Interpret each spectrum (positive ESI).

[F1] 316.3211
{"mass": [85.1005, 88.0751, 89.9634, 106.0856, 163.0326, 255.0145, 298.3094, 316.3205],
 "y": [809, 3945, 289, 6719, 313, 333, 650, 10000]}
Composition C19H42NO2+; not identified further. Estimated probability 1.00. tR 13.7 min.
Peaks: 85.1005 = C6H13+ | 298.3094 = C19H40NO+ | 316.3205 = C19H42NO2+ (precursor)

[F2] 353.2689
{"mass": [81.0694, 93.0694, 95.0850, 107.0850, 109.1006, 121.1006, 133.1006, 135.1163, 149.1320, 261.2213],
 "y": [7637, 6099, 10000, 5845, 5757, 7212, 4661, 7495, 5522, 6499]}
[M+H]+ of MG 18:3, C21H36O4. Estimated probability 0.92. tR 14.1 min.
Peaks: 81.0694 = C6H9+ | 93.0694 = C7H9+ | 95.0850 = C7H11+ | 107.0850 = C8H11+ | 109.1006 = C8H13+ | 121.1006 = C9H13+ | 133.1006 = C10H13+ | 135.1163 = C10H15+ | 149.1320 = C11H17+ | 261.2213 = C18H29O+

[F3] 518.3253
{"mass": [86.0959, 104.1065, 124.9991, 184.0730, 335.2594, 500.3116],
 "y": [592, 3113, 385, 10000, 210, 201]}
Fragments are those of a lysophosphatidylcholine. Mass fits LPC 18:3, C26H48NO7P, as [M+H]+. Double-bond position and branching are not determined. tR 14.3 min.
Peaks: 86.0959 = C5H12N+ | 104.1065 = C5H14NO+ | 184.0730 = C5H15NO4P+

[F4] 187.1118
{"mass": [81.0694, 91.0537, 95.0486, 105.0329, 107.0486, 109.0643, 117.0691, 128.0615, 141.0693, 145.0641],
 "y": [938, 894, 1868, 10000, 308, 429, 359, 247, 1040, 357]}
Composition C13H15O+; not identified further. Estimated probability 1.00. tR 14.3 min.
Peaks: 81.0694 = C6H9+ | 91.0537 = C7H7+ | 95.0486 = C6H7O+ | 105.0329 = C7H5O+ | 109.0643 = C7H9O+ | 141.0693 = C11H9+

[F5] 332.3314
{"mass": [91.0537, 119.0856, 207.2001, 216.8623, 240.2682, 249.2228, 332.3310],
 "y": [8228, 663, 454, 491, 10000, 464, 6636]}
Composition C23H42N+; not identified further. Estimated probability 1.00. tR 14.6 min.
Peaks: 91.0537 = C7H7+ | 119.0856 = C9H11+ | 240.2682 = C16H34N+ | 332.3310 = C23H42N+ (precursor)

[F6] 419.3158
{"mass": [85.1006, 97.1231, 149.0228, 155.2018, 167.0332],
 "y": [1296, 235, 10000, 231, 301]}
Likely formula C26H42O4 ([M+H]+, ion C26H43O4+). Estimated probability 0.95. tR 14.6 min.
Peaks: 85.1006 = C6H13+ | 149.0228 = C8H5O3+
Structure candidates for C26H42O4 [M+H]+, most likely first: Diisononyl phthalate, CC(C)CCCCCCOC(=O)c1ccccc1C(=O)OCCCCCCC(C)C: 0.28 | Dinonyl phthalate, CCCCCCCCCOC(=O)c1ccccc1C(=O)OCCCCCCCCC: 0.05 | Octyl decyl phthalate, CCCCCCCCCCOC(=O)c1ccccc1C(=O)OCCCCCCCC: 0.04 | none of these: 0.63

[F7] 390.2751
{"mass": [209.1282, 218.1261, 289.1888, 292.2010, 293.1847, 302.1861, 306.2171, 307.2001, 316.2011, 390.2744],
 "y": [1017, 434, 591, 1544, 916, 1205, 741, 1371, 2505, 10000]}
Likely formula C22H35N3O3 ([M+H]+, ion C22H36N3O3+). Estimated probability 1.00. tR 14.7 min.
Peaks: 209.1282 = C11H17N2O2+ | 292.2010 = C16H26N3O2+ | 293.1847 = C16H25N2O3+ | 302.1861 = C17H24N3O2+ | 306.2171 = C17H28N3O2+ | 307.2001 = C17H27N2O3+ | 316.2011 = C18H26N3O2+ | 390.2744 = C22H36N3O3+ (precursor)
Structure candidates for C22H35N3O3 [M+H]+, most likely first: CCC(C)(C)C(=O)Nc1cc(NC(=O)C(C)(C)C)cc(NC(=O)C(C)(C)C)c1: 0.15 | CC(C)(C)CC(=O)Nc1cc(NC(=O)C(C)(C)C)cc(NC(=O)C(C)(C)C)c1: 0.09 | none of these: 0.76

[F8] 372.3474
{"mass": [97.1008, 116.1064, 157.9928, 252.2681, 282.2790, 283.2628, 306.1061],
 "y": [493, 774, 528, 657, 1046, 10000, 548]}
Composition C22H46NO3+; not identified further. Estimated probability 0.94. tR 14.7 min.
Peaks: 97.1008 = C7H13+ | 116.1064 = C6H14NO+ | 252.2681 = C17H34N+ | 282.2790 = C18H36NO+ | 283.2628 = C18H35O2+

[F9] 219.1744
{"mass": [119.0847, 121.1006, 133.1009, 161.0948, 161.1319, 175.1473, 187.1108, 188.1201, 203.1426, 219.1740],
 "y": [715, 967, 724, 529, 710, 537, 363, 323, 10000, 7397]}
Composition C15H23O+; not identified further. Estimated probability 1.00. tR 14.7 min.
Peaks: 119.0847 = C9H11+ | 121.1006 = C9H13+ | 133.1009 = C10H13+ | 161.0948 = C11H13O+ | 161.1319 = C12H17+ | 175.1473 = C13H19+ | 203.1426 = C14H19O+ | 219.1740 = C15H23O+ (precursor)

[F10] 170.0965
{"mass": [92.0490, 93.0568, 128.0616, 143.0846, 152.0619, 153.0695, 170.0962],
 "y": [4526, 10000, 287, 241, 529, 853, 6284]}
Composition C12H12N+; not identified further. Likely class: Benzene and substituted derivatives. Estimated probability 1.00. tR 15.0 min.
Peaks: 92.0490 = C6H6N+ | 93.0568 = C6H7N+• | 153.0695 = C12H9+ | 170.0962 = C12H12N+ (precursor)

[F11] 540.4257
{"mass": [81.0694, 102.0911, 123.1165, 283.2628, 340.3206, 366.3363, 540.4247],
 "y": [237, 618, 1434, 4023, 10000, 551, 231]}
Composition C31H58NO6+; not identified further. Estimated probability 0.96. tR 15.1 min.
Peaks: 102.0911 = C5H12NO+ | 123.1165 = C9H15+ | 283.2628 = C18H35O2+ | 340.3206 = C21H42NO2+ | 366.3363 = C23H44NO2+ | 540.4247 = C31H58NO6+ (precursor)

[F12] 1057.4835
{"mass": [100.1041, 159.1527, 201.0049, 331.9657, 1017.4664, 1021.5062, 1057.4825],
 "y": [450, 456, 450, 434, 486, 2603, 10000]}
Not annotated. tR 15.1 min.

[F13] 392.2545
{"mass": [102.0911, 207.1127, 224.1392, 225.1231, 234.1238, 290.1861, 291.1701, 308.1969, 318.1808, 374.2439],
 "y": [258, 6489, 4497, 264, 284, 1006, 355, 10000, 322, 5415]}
Likely formula C21H33N3O4 ([M+H]+, ion C21H34N3O4+). Estimated probability 0.96. tR 15.3 min.
Peaks: 207.1127 = C11H15N2O2+ | 224.1392 = C11H18N3O2+ | 290.1861 = C16H24N3O2+ | 308.1969 = C18H28O4+•
Structure candidates for C21H33N3O4 [M+H]+, most likely first: CC(C)(C)C(=O)Nc1cc(NC(=O)C(C)(C)C)c(O)c(NC(=O)C(C)(C)C)c1 (in silico): 0.04 | CC(C)CC(=O)Nc1cc(NC(=O)CC(C)C)c(O)c(NC(=O)CC(C)C)c1 (in silico): 0.04 | CCCCC(=O)Nc1cc(NC(=O)CCCC)c(O)c(NC(=O)CCCC)c1 (in silico): 0.03 | none of these: 0.89

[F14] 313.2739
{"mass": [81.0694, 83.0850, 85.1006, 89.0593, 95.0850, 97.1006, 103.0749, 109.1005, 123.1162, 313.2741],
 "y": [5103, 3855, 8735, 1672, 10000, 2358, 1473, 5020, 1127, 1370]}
Composition C19H37O3+; not identified further. Estimated probability 1.00. tR 15.3 min.
Peaks: 81.0694 = C6H9+ | 83.0850 = C6H11+ | 85.1006 = C6H13+ | 95.0850 = C7H11+ | 97.1006 = C7H13+ | 103.0749 = C5H11O2+ | 109.1005 = C8H13+ | 123.1162 = C9H15+ | 313.2741 = C19H37O3+ (precursor)

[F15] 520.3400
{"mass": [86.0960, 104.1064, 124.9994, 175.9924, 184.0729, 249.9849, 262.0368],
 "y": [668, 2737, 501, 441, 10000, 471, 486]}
LPC 18:2, C26H50NO7P, [M+H]+; lysophosphatidylcholine by its class-specific fragments. Double-bond position and branching are not determined. tR 15.3 min.
Peaks: 86.0960 = C5H12N+ | 104.1064 = C5H14NO+ | 124.9994 = C2H6O4P+ | 184.0729 = C5H15NO4P+

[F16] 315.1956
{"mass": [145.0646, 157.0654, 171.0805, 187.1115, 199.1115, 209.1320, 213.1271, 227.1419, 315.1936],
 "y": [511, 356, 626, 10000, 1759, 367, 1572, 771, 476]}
Level 2: 1,4a-dimethyl-9-oxo-7-propan-2-yl-3,4,10,10a-tetrahydro-2H-phenanthrene-1-carboxylic acid | C20H26O3 | [M+H]+ | CC(C)c1ccc2c(c1)C(=O)CC1C(C)(C(=O)O)CCCC21C. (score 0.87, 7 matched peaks). tR 15.5 min.
Peaks: 145.0646 = C10H9O+ | 171.0805 = C12H11O+ | 187.1115 = C13H15O+ | 199.1115 = C14H15O+ | 209.1320 = C16H17+ | 213.1271 = C15H17O+ | 227.1419 = C16H19O+ | 315.1936 = C20H27O3+ (precursor)

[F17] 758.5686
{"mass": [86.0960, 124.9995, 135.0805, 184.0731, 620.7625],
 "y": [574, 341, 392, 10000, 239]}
Lipid: PC 34:2 (C42H80NO8P, [M+H]+). tR 15.5 min.
Peaks: 86.0960 = C5H12N+ | 184.0731 = C5H15NO4P+

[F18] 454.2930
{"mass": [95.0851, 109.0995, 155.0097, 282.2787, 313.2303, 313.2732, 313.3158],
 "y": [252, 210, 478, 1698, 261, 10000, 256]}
lysophosphatidylethanolamine; LPE 16:0; C21H44NO7P; [M+H]+. tR 15.6 min.
Peaks: 155.0097 = C3H8O5P+ | 282.2787 = C18H36NO+ | 313.2732 = C19H37O3+

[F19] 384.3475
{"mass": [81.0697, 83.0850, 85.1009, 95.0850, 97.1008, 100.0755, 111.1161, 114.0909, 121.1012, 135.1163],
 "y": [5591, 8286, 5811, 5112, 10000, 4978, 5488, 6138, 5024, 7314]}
Likely formula C23H45NO3 ([M+H]+, ion C23H46NO3+). Estimated probability 0.95. tR 15.7 min.
Peaks: 81.0697 = C6H9+ | 83.0850 = C6H11+ | 85.1009 = C6H13+ | 95.0850 = C7H11+ | 97.1008 = C7H13+ | 100.0755 = C5H10NO+ | 111.1161 = C8H15+ | 114.0909 = C6H12NO+ | 121.1012 = C9H13+ | 135.1163 = C10H15+
Structure candidates for C23H45NO3 [M+H]+, most likely first: 23-amino-23-oxotricosanoic acid, NC(=O)CCCCCCCCCCCCCCCCCCCCCC(=O)O: 0.13 | none of these: 0.87

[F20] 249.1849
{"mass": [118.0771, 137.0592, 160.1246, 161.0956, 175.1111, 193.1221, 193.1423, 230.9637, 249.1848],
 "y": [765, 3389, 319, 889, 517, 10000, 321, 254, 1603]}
Composition C16H25O2+; not identified further. Estimated probability 1.00. tR 15.9 min.
Peaks: 137.0592 = C8H9O2+ | 161.0956 = C11H13O+ | 175.1111 = C12H15O+ | 193.1221 = C12H17O2+ | 249.1848 = C16H25O2+ (precursor)

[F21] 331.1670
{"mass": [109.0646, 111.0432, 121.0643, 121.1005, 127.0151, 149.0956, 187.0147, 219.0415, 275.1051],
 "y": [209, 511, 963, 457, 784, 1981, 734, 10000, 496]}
Likely formula C16H27O5P ([M+H]+, ion C16H28O5P+). Estimated probability 0.99. tR 15.9 min.
Peaks: 111.0432 = C6H7O2+ | 121.0643 = C8H9O+ | 121.1005 = C9H13+ | 127.0151 = C2H8O4P+ | 149.0956 = C10H13O+ | 187.0147 = C7H8O4P+ | 219.0415 = C8H12O5P+
Structure candidates for C16H27O5P [M+H]+, most likely first: (3,5-ditert-butyl-4-hydroxyphenyl) dimethyl phosphate, COP(=O)(OC)Oc1cc(C(C)(C)C)c(O)c(C(C)(C)C)c1: 0.50 | none of these: 0.50

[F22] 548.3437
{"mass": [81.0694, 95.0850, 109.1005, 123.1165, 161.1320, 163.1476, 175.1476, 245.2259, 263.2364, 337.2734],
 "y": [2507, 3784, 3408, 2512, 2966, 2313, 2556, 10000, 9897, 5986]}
Likely formula C27H46O10 ([M+NH4]+, ion C27H50NO10+). Estimated probability 0.93. tR 15.9 min.
Peaks: 81.0694 = C6H9+ | 95.0850 = C7H11+ | 109.1005 = C8H13+ | 123.1165 = C9H15+ | 161.1320 = C12H17+ | 163.1476 = C12H19+ | 175.1476 = C13H19+ | 245.2259 = C18H29+ | 263.2364 = C18H31O+ | 337.2734 = C21H37O3+

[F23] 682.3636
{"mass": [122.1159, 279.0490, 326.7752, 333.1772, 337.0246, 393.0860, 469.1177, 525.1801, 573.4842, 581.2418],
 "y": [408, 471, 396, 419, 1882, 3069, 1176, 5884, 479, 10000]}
Not annotated. tR 16.1 min.

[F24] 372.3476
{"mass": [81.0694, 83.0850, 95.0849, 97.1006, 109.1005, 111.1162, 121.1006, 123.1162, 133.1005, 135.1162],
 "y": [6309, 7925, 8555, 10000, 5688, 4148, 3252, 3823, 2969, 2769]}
Composition C22H46NO3+; not identified further. Estimated probability 1.00. tR 16.2 min.
Peaks: 81.0694 = C6H9+ | 83.0850 = C6H11+ | 95.0849 = C7H11+ | 97.1006 = C7H13+ | 109.1005 = C8H13+ | 111.1162 = C8H15+ | 121.1006 = C9H13+ | 123.1162 = C9H15+ | 133.1005 = C10H13+ | 135.1162 = C10H15+

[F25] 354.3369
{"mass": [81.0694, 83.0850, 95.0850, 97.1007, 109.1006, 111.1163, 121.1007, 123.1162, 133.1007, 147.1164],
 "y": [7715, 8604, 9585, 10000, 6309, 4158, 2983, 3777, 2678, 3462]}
Composition C22H44NO2+; not identified further. Estimated probability 0.96. tR 16.3 min.
Peaks: 81.0694 = C6H9+ | 83.0850 = C6H11+ | 95.0850 = C7H11+ | 97.1007 = C7H13+ | 109.1006 = C8H13+ | 111.1163 = C8H15+ | 121.1007 = C9H13+ | 123.1162 = C9H15+ | 133.1007 = C10H13+ | 147.1164 = C11H15+

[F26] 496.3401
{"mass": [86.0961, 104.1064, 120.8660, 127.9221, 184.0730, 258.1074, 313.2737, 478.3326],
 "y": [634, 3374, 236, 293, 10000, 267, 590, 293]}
lysophosphatidylcholine; LPC 16:0; C24H50NO7P; [M+H]+. Branching and the place of the chain on the backbone are not determined. tR 16.4 min.
Peaks: 86.0961 = C5H12N+ | 104.1064 = C5H14NO+ | 184.0730 = C5H15NO4P+

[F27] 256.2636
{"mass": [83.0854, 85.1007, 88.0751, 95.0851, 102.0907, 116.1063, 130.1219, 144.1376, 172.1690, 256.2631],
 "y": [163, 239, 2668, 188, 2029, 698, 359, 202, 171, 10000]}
[M+H]+ of C16H33NO. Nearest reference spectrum Palmitamide, CCCCCCCCCCCCCCCC(N)=O; the fit is partial, so an isomer is as likely. Branching and double-bond position are not determined by this spectrum. tR 16.4 min.
Peaks: 83.0854 = C6H11+ | 85.1007 = C6H13+ | 88.0751 = C4H10NO+ | 102.0907 = C5H12NO+ | 116.1063 = C6H14NO+ | 130.1219 = C7H16NO+ | 144.1376 = C8H18NO+ | 172.1690 = C10H22NO+ | 256.2631 = C16H34NO+ (precursor)

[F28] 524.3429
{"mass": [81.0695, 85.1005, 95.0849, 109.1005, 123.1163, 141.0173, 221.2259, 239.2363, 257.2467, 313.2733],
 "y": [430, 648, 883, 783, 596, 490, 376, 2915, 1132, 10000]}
Likely formula C25H46O10 ([M+NH4]+, ion C25H50NO10+). Likely class: Fatty Acyls. Estimated probability 0.98. tR 16.6 min.
Peaks: 81.0695 = C6H9+ | 85.1005 = C6H13+ | 95.0849 = C7H11+ | 109.1005 = C8H13+ | 123.1163 = C9H15+ | 141.0173 = C6H5O4+ | 239.2363 = C16H31O+ | 257.2467 = C16H33O2+ | 313.2733 = C19H37O3+
Structure candidates for C25H46O10 [M+NH4]+, most likely first: CCCCCCCCCCCCCCCC(=O)OCC(O)COC1OC(C(=O)O)C(O)C(O)C1O (in silico): 0.15 | CCCCCCCCCCCCCCCC(=O)OCC(CO)OC1OC(C(=O)O)C(O)C(O)C1O (in silico): 0.05 | none of these: 0.80

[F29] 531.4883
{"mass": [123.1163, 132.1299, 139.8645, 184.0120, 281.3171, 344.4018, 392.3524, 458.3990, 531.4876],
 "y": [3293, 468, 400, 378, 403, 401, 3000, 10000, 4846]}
No annotation. tR 16.7 min.

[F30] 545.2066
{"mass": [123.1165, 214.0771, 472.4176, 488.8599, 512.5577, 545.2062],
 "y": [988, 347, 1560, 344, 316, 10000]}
Unknown. tR 16.8 min.

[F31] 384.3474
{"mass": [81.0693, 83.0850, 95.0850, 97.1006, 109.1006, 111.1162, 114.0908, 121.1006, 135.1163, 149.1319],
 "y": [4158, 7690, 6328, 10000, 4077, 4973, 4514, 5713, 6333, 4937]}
Likely formula C23H45NO3 ([M+H]+, ion C23H46NO3+). Estimated probability 0.97. tR 17.1 min.
Peaks: 81.0693 = C6H9+ | 83.0850 = C6H11+ | 95.0850 = C7H11+ | 97.1006 = C7H13+ | 109.1006 = C8H13+ | 111.1162 = C8H15+ | 114.0908 = C6H12NO+ | 121.1006 = C9H13+ | 135.1163 = C10H15+ | 149.1319 = C11H17+
Structure candidates for C23H45NO3 [M+H]+, most likely first: 23-amino-23-oxotricosanoic acid, NC(=O)CCCCCCCCCCCCCCCCCCCCCC(=O)O: 0.13 | none of these: 0.87

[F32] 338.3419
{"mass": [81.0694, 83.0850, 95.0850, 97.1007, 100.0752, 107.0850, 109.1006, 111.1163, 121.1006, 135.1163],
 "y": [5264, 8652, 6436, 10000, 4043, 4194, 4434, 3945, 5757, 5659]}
Composition C22H44NO+; not identified further. Likely class: Fatty Acyls. Estimated probability 1.00. tR 17.2 min.
Peaks: 81.0694 = C6H9+ | 83.0850 = C6H11+ | 95.0850 = C7H11+ | 97.1007 = C7H13+ | 100.0752 = C5H10NO+ | 107.0850 = C8H11+ | 109.1006 = C8H13+ | 111.1163 = C8H15+ | 121.1006 = C9H13+ | 135.1163 = C10H15+

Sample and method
Source: Sorghum bicolor
Acquired on: Orbitrap Fusion
Sample metadata: material: root; method: HSS T3 reversed-phase LC, positive ESI, Orbitrap Fusion; strain: accession PI29
Data set: Sorghum Root Metabolomics
